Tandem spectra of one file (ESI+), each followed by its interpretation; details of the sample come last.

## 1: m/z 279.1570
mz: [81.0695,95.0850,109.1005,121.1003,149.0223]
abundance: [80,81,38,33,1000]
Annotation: C16H22O4, [M+H]+: Dibutyl phthalate or an isomer (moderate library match). C(C)CCOC(=O)c1ccccc1C(=O)OCCCC. It comes off at 7.8 min. Collision energy 27.
Assigned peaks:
  81.0695: C6H9+
  95.0850: C7H11+
  109.1005: C8H13+
  121.1003: C9H13+
  149.0223: C8H5O3+

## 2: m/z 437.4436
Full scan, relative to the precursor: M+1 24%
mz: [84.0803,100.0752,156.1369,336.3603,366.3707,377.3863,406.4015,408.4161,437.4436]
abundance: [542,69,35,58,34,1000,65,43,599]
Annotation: Composition C28H57N2O+; not identified further. It comes off at 7.9 min. Collision energy 27.
Assigned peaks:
  84.0803: C5H10N+
  100.0752: C5H10NO+
  336.3603: C23H46N+
  377.3863: C25H49N2+ (C3H8O lost)
  406.4015: C27H52NO+ (CH5N lost)
  408.4161: C27H54NO+ (CH3N lost)
  437.4436: C28H57N2O+ (precursor)

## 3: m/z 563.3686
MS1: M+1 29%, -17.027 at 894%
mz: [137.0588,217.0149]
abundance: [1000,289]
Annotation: Composition C28H55N2O7S+; not identified further. This ion alone may not settle the call. It comes off at 7.8 min. Collision energy 27.
Assigned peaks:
  137.0588: C8H9O2+
  217.0149: C8H9O5S+

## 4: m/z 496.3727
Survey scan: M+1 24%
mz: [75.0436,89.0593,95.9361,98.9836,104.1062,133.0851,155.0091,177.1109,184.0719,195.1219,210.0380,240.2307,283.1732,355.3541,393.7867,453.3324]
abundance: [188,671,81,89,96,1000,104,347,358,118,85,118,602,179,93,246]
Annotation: Composition C25H55NO6P+; not identified further. It comes off at 7.8 min. Collision energy 27.
Assigned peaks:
  75.0436: C3H7O2+
  98.9836: H4O4P+
  104.1062: C5H14NO+
  155.0091: C3H8O5P+
  184.0719: C5H15NO4P+
  240.2307: C15H30NO+
  355.3541: C23H47O2+
  453.3324: C23H50O6P+ (C2H5N lost)

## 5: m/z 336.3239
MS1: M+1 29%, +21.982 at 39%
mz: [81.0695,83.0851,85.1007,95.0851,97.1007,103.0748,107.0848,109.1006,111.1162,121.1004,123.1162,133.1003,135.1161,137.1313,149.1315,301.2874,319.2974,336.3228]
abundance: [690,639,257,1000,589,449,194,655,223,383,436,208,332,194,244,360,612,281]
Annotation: Tentative composition C22H42NO+. It comes off at 7.5 min. Collision energy 27.
Assigned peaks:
  81.0695: C6H9+
  83.0851: C6H11+
  85.1007: C6H13+
  95.0851: C7H11+
  97.1007: C7H13+
  107.0848: C8H11+
  109.1006: C8H13+
  111.1162: C8H15+
  121.1004: C9H13+
  123.1162: C9H15+
  133.1003: C10H13+
  135.1161: C10H15+
  137.1313: C10H17+
  149.1315: C11H17+
  301.2874: C22H37+ (H2O + NH3 lost)
  319.2974: C22H39O+ (NH3 lost)
  336.3228: C22H42NO+ (precursor)

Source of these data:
Organism: Helicoverpa armigera
Mass spectrometer: Thermo Fusion Tribrid Orbitrap
Study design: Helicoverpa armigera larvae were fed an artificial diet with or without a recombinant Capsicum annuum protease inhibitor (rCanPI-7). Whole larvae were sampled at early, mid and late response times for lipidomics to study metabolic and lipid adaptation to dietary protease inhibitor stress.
Treatment: artificial diet (control)
Method: positive mode
Time: mid response (12-24 h)
Material: whole larvae
Medium: artificial diet
Dataset: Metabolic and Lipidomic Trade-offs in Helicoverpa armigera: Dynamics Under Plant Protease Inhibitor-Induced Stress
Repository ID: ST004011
